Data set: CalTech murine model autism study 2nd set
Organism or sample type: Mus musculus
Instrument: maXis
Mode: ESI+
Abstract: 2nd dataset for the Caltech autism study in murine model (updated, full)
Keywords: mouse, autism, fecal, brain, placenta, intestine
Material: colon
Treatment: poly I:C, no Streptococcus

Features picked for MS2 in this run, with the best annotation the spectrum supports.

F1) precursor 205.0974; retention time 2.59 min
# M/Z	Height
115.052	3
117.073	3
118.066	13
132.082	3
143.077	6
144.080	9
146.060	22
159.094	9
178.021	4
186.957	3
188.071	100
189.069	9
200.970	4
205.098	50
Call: [M+H]+, C11H12N2O2, NC(Cc1c[nH]c2ccccc12)C(=O)O, Tryptophan [level 2] Ambiguous: O=C(O)CNCc1c[nH]c2ccccc12 fits too. Belongs to Organoheterocyclic compounds / Indoles and derivatives.

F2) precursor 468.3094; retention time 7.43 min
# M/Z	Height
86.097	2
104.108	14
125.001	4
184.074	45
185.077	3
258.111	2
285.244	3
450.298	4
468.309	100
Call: Main product ions: 184.074 C5H15NO4P+, 104.108 C5H14NO+. Lipid: LPC 14:0 (C22H46NO7P, [M+H]+).

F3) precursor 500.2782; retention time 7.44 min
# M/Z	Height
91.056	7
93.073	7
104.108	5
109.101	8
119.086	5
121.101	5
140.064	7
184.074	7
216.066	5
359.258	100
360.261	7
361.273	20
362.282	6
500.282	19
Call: Assigned ions: 359.258 C23H35O3+, 109.101 C8H13+. Composition C25H43NO7P+; not identified further. Class: Glycerophospholipids.

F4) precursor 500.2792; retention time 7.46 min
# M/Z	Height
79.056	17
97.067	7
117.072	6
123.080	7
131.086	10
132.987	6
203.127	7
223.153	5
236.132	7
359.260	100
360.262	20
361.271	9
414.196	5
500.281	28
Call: [M+H]+ of LPE 20:5, C25H42NO7P (rule-based lipid annotation).

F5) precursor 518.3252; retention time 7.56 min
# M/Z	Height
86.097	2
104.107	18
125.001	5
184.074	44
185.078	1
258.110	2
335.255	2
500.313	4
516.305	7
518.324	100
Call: Level 3: LPC 18:3 | C26H48NO7P | [M+H]+. The chain is known only by its carbons and double bonds.
